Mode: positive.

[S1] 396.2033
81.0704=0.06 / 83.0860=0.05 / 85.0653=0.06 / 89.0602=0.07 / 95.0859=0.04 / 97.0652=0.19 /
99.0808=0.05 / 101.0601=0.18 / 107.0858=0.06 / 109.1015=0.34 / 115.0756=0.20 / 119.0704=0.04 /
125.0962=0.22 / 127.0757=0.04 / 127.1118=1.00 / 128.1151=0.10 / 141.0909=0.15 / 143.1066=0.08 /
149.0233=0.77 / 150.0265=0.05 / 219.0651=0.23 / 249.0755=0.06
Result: Ion C20H30NO7+, likely [M+NH4]+ of C20H26O7; structure open. (p = 0.92). Retention time: 245 s.
Peaks: 81.0704 C6H9+; 83.0860 C6H11+; 85.0653 C5H9O+; 89.0602 C4H9O2+; 97.0652 C6H9O+; 99.0808 C6H11O+; 101.0601 C5H9O2+; 107.0858 C8H11+; 109.1015 C8H13+; 115.0756 C6H11O2+; 119.0704 C5H11O3+; 127.0757 C7H11O2+; 127.1118 C8H15O+; 141.0909 C8H13O2+; 143.1066 C8H15O2+; 219.0651 C12H11O4+ loss of C8H19NO3; 249.0755 C13H13O5+ loss of C7H17NO2

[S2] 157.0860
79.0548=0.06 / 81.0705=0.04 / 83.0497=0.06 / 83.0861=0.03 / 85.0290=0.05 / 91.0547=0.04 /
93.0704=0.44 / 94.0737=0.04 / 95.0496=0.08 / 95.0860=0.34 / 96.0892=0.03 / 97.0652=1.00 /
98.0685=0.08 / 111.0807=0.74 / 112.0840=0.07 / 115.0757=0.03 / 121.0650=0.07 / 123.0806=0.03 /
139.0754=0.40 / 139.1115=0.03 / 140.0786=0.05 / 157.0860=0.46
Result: Ion formula C8H13O3+; adduct and structure open. (p = 1.00). Retention time: 228 s.
Peaks: 79.0548 C6H7+ loss of C2H6O3; 81.0705 C6H9+ loss of C2H4O3; 83.0497 C5H7O+ loss of C3H6O2; 85.0290 C4H5O2+ loss of C4H8O; 93.0704 C7H9+ loss of CH2O2 + H2O; 95.0496 C6H7O+ loss of C2H6O2; 95.0860 C7H11+ loss of CH2O3; 97.0652 C6H9O+ loss of C2H4O2; 111.0807 C7H11O+ loss of CH2O2; 121.0650 C8H9O+ loss of 2 H2O; 139.0754 C8H11O2+ loss of H2O; 157.0860 precursor

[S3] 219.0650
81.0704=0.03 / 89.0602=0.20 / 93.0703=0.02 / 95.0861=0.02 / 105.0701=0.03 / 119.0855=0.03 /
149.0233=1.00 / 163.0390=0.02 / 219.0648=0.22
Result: Ion formula C12H11O4+; adduct and structure open. Class: Benzene and substituted derivatives. (p = 0.98). Retention time: 233 s.

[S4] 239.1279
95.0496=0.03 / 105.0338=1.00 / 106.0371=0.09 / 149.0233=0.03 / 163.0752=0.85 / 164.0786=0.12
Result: Ion C13H19O4+, likely [M+H]+ of C13H18O4; structure open. Class: Benzene and substituted derivatives. (p = 0.96). Retention time: 221 s.
Peaks: 105.0338 C7H5O+ loss of C6H14O3; 163.0752 C10H11O2+ loss of C3H8O2

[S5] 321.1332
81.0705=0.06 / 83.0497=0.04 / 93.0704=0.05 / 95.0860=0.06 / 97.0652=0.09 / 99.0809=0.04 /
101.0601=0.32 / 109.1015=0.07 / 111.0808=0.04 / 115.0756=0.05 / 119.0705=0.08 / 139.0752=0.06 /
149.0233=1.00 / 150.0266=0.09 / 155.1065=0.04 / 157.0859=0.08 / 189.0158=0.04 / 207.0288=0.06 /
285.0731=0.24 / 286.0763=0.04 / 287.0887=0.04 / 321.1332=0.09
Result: Ion C17H21O6+, likely [M+H]+ of C17H20O6; structure open. Class: Benzene and substituted derivatives. (p = 0.91). Retention time: 224 s.
Peaks: 81.0705 C6H9+; 83.0497 C5H7O+; 93.0704 C7H9+; 95.0860 C7H11+; 97.0652 C6H9O+; 101.0601 C5H9O2+; 109.1015 C8H13+; 111.0808 C7H11O+; 115.0756 C6H11O2+; 119.0705 C5H11O3+; 139.0752 C8H11O2+ loss of C9H10O4; 157.0859 C8H13O3+ loss of C9H8O3; 207.0288 C10H7O5+ loss of C7H14O; 321.1332 precursor

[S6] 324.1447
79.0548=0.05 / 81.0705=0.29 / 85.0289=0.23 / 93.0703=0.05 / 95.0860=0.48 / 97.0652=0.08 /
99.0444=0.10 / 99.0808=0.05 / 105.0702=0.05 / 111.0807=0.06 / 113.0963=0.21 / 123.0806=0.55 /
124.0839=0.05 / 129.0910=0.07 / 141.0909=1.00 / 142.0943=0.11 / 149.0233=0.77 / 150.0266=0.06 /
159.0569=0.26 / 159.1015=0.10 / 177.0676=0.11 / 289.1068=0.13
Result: Ion C16H22NO6+, likely [M+NH4]+ of C16H18O6; structure open. Class: Benzene and substituted derivatives. (p = 0.98). Retention time: 218 s.
Peaks: 79.0548 C6H7+; 81.0705 C6H9+; 85.0289 C4H5O2+; 93.0703 C7H9+; 95.0860 C7H11+; 97.0652 C6H9O+; 99.0444 C5H7O2+; 99.0808 C6H11O+; 105.0702 C8H9+; 111.0807 C7H11O+; 113.0963 C7H13O+; 129.0910 C7H13O2+ loss of C9H9NO4; 141.0909 C8H13O2+ loss of C8H9NO4; 159.1015 C8H15O3+ loss of C8H7NO3; 289.1068 C16H17O5+ loss of H2O + NH3

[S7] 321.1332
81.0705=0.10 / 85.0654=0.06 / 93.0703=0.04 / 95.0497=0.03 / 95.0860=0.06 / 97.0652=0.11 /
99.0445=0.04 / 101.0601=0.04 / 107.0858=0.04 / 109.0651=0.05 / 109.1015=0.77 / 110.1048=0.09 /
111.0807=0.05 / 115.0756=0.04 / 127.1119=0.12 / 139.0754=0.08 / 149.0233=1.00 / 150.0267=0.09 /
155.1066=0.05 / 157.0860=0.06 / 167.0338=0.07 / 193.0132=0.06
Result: Ion C17H21O6+, likely [M+H]+ of C17H20O6; structure open. Class: Benzene and substituted derivatives. (p = 0.92). Retention time: 218 s.
Peaks: 81.0705 C6H9+; 85.0654 C5H9O+; 95.0860 C7H11+; 97.0652 C6H9O+; 101.0601 C5H9O2+; 109.0651 C7H9O+; 109.1015 C8H13+; 111.0807 C7H11O+; 127.1119 C8H15O+ loss of C9H6O5; 139.0754 C8H11O2+ loss of C9H10O4; 155.1066 C9H15O2+ loss of C8H6O4; 157.0860 C8H13O3+ loss of C9H8O3; 167.0338 C8H7O4+ loss of C9H14O2; 193.0132 C9H5O5+ loss of C8H16O

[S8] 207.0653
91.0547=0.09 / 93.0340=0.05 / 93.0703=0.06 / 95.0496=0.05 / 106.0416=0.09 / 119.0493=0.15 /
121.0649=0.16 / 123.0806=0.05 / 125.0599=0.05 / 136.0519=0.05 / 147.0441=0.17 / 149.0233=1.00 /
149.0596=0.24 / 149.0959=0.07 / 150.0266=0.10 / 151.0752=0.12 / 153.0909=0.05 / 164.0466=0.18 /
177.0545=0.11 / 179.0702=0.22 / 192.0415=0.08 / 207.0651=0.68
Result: Ion formula C11H11O4+; adduct and structure open. (p = 1.00). Retention time: 218 s.
Peaks: 91.0547 C7H7+ loss of C4H4O4; 93.0340 C6H5O+ loss of C5H6O3; 93.0703 C7H9+ loss of C4H2O4; 95.0496 C6H7O+ loss of C5H4O3; 119.0493 C8H7O+ loss of C3H4O3; 121.0649 C8H9O+ loss of C3H2O3; 125.0599 C7H9O2+ loss of C4H2O2; 147.0441 C9H7O2+ loss of C2H4O2; 149.0596 C9H9O2+ loss of C2H2O2; 151.0752 C9H11O2+ loss of C2O2; 164.0466 C9H8O3+•; 177.0545 C10H9O3+ loss of CH2O; 179.0702 C10H11O3+ loss of CO; 207.0651 precursor

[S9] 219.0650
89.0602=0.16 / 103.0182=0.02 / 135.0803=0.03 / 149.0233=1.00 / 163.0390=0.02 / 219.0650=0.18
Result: Ion formula C12H11O4+; adduct and structure open. Class: Benzene and substituted derivatives. (p = 0.98). Retention time: 248 s.

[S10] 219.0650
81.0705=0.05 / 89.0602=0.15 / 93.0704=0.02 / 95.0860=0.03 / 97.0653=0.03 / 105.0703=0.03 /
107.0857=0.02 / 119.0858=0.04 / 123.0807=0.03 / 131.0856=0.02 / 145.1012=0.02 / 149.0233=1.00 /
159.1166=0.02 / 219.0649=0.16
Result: Ion formula C12H11O4+; adduct and structure open. Class: Benzene and substituted derivatives. (p = 0.98). Retention time: 217 s.

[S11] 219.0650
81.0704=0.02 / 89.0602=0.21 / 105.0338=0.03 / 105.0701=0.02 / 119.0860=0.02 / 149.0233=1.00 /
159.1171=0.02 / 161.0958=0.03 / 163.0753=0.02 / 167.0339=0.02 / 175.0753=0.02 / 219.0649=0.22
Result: Ion formula C12H11O4+; adduct and structure open. Class: Benzene and substituted derivatives. (p = 0.98). Retention time: 226 s.

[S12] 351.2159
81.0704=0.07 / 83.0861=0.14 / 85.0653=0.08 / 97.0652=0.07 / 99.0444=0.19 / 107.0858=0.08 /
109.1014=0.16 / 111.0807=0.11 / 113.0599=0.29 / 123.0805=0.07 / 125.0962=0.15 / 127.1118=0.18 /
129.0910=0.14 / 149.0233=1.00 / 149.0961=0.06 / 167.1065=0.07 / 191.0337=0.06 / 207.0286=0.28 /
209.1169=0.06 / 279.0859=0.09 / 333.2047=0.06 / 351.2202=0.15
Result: Ion C20H31O5+, likely [M+H]+ of C20H30O5; structure open. (p = 0.92). Retention time: 223 s.
Peaks: 81.0704 C6H9+; 83.0861 C6H11+; 85.0653 C5H9O+; 97.0652 C6H9O+; 99.0444 C5H7O2+; 107.0858 C8H11+; 109.1014 C8H13+; 111.0807 C7H11O+; 113.0599 C6H9O2+; 127.1118 C8H15O+; 129.0910 C7H13O2+; 149.0961 C10H13O+; 167.1065 C10H15O2+ loss of C10H16O3; 191.0337 C10H7O4+ loss of C10H24O; 209.1169 C12H17O3+ loss of C8H14O2; 333.2047 C20H29O4+ loss of H2O; 351.2202 precursor

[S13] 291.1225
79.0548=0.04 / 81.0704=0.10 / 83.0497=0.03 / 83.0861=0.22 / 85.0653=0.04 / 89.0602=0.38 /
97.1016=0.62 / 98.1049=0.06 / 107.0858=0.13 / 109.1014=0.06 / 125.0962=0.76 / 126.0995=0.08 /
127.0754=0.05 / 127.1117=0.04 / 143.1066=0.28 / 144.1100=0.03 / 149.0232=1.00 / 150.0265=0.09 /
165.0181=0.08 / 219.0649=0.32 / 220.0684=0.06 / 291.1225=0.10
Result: Ion formula C16H19O5+; adduct and structure open. (p = 0.99). Retention time: 230 s.
Peaks: 79.0548 C6H7+; 81.0704 C6H9+; 83.0861 C6H11+; 89.0602 C4H9O2+; 97.1016 C7H13+ loss of C9H6O5; 107.0858 C8H11+ loss of C8H8O5; 109.1014 C8H13+ loss of C8H6O5; 127.0754 C7H11O2+ loss of C9H8O3; 143.1066 C8H15O2+ loss of C8H4O3; 165.0181 C8H5O4+ loss of C8H14O; 219.0649 C12H11O4+ loss of C4H8O; 291.1225 precursor

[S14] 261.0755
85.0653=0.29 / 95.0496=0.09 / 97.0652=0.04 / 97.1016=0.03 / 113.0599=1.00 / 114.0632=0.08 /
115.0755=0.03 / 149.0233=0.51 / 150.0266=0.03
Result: Tentative composition C14H13O5+. (p = 0.64). Retention time: 237 s.
Peaks: 95.0496 C6H7O+ loss of C8H6O4; 113.0599 C6H9O2+ loss of C8H4O3

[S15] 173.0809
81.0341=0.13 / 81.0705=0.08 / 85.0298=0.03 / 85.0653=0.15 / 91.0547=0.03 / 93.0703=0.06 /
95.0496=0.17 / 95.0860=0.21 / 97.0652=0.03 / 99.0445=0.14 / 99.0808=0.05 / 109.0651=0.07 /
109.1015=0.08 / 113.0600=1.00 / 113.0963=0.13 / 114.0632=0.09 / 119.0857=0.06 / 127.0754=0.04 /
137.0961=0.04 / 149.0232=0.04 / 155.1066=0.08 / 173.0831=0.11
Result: Tentative composition C8H13O4+. Possibly formed in the source. (p = 0.58). Retention time: 209 s.
Peaks: 81.0341 C5H5O+ loss of C3H8O3; 81.0705 C6H9+ loss of C2H4O4; 85.0653 C5H9O+ loss of C3H4O3; 93.0703 C7H9+ loss of CH4O4; 95.0496 C6H7O+ loss of C2H6O3; 95.0860 C7H11+ loss of CH2O4; 99.0445 C5H7O2+ loss of C3H6O2; 99.0808 C6H11O+ loss of C2H2O3; 109.0651 C7H9O+ loss of CH2O2 + H2O; 113.0600 C6H9O2+ loss of C2H4O2

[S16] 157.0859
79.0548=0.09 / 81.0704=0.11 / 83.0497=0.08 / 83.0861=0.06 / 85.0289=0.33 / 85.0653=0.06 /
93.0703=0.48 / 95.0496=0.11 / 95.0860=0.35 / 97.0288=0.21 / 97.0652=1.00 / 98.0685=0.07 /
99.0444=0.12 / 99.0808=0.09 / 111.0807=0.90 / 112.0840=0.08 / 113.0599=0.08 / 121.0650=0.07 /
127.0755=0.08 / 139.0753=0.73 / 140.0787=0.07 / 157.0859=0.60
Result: Ion formula C8H13O3+; adduct and structure open. (p = 1.00). Retention time: 206 s.
Peaks: 79.0548 C6H7+ loss of C2H6O3; 81.0704 C6H9+ loss of C2H4O3; 83.0497 C5H7O+ loss of C3H6O2; 83.0861 C6H11+ loss of C2H2O3; 85.0289 C4H5O2+ loss of C4H8O; 85.0653 C5H9O+ loss of C3H4O2; 93.0703 C7H9+ loss of CH2O2 + H2O; 95.0496 C6H7O+ loss of C2H6O2; 95.0860 C7H11+ loss of CH2O3; 97.0288 C5H5O2+ loss of C3H8O; 97.0652 C6H9O+ loss of C2H4O2; 99.0444 C5H7O2+ loss of C3H6O; 99.0808 C6H11O+ loss of C2H2O2; 111.0807 C7H11O+ loss of CH2O2; 113.0599 C6H9O2+ loss of C2H4O; 121.0650 C8H9O+ loss of 2 H2O; 127.0755 C7H11O2+ loss of CH2O; 139.0753 C8H11O2+ loss of H2O; 157.0859 precursor

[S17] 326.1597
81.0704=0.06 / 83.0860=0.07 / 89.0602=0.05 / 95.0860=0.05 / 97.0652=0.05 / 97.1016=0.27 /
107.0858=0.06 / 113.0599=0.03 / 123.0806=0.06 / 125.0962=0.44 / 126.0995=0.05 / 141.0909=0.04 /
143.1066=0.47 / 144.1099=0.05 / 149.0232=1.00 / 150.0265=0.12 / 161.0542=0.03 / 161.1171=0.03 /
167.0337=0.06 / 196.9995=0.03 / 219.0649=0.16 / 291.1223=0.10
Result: Ion C16H24NO6+, likely [M+NH4]+ of C16H20O6; structure open. (p = 0.97). Retention time: 232 s.
Peaks: 81.0704 C6H9+; 83.0860 C6H11+; 89.0602 C4H9O2+; 95.0860 C7H11+; 97.0652 C6H9O+; 97.1016 C7H13+; 107.0858 C8H11+; 143.1066 C8H15O2+ loss of C8H9NO4; 167.0337 C8H7O4+ loss of C8H17NO2; 291.1223 C16H19O5+ loss of H2O + NH3

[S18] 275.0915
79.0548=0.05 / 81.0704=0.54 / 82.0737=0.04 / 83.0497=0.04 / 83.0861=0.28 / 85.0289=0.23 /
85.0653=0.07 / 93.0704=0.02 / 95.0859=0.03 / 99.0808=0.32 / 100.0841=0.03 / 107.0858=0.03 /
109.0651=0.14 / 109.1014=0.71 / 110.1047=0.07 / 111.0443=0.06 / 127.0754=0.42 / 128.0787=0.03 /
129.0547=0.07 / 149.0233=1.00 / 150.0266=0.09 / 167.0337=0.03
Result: Tentative composition C15H15O5+. (p = 0.65). Retention time: 211 s.
Peaks: 79.0548 C6H7+ loss of C9H8O5; 81.0704 C6H9+ loss of C9H6O5; 83.0497 C5H7O+ loss of C10H8O4; 85.0289 C4H5O2+ loss of C11H10O3; 85.0653 C5H9O+ loss of C10H6O4; 109.0651 C7H9O+ loss of C8H6O4; 111.0443 C6H7O2+ loss of C9H8O3; 127.0754 C7H11O2+ loss of C8H4O3; 129.0547 C6H9O3+ loss of C9H6O2

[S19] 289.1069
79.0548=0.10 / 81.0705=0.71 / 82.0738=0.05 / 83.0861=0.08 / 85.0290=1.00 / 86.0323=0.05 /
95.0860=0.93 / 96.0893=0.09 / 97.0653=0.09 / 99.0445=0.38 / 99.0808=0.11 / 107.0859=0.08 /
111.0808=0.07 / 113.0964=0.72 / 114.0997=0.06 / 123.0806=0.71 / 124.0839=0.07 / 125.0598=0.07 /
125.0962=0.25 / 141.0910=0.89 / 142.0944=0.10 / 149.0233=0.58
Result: Tentative composition C16H17O5+. (p = 0.67). Retention time: 216 s.
Peaks: 79.0548 C6H7+; 81.0705 C6H9+; 83.0861 C6H11+; 85.0290 C4H5O2+; 95.0860 C7H11+ loss of C9H6O5; 97.0653 C6H9O+ loss of C10H8O4; 99.0445 C5H7O2+ loss of C11H10O3; 99.0808 C6H11O+ loss of C10H6O4; 107.0859 C8H11+ loss of C8H6O5; 111.0808 C7H11O+ loss of C9H6O4; 125.0598 C7H9O2+ loss of C9H8O3; 141.0910 C8H13O2+ loss of C8H4O3

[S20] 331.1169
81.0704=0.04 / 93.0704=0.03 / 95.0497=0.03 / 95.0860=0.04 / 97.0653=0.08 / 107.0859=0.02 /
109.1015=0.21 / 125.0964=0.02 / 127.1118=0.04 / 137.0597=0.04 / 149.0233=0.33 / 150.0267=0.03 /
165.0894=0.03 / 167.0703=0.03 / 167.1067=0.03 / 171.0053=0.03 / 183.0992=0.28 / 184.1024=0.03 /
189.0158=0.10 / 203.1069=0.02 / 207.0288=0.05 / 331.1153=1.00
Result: Ion C16H20NaO6+, likely [M+Na]+ of C16H20O6; structure open. (p = 0.98). Retention time: 243 s.
Peaks: 81.0704 C6H9+; 93.0704 C7H9+; 95.0497 C6H7O+; 95.0860 C7H11+; 97.0653 C6H9O+; 107.0859 C8H11+; 109.1015 C8H13+; 127.1118 C8H15O+; 137.0597 C8H9O2+ loss of C8H11NaO4; 165.0894 C8H14NaO2+ loss of C8H6O4; 167.0703 C9H11O3+ loss of C7H9NaO3; 167.1067 C10H15O2+ loss of C6H5NaO4; 183.0992 C8H16NaO3+ loss of C8H4O3; 189.0158 C8H6NaO4+ loss of C8H14O2; 203.1069 C13H15O2+ loss of C3H5NaO4; 207.0288 C10H7O5+ loss of C6H13NaO; 331.1153 precursor

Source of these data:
Source given for the study: Bike
MS platform: Q Exactive
Preparation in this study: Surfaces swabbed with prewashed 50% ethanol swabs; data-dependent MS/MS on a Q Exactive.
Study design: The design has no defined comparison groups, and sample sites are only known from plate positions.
Sample: extract: 50% ethanol swab; material: swab of bike, helmet or lock surface; setting: bike and helmet surfaces
Dataset: Wide MS Course Human Habitat Group 1
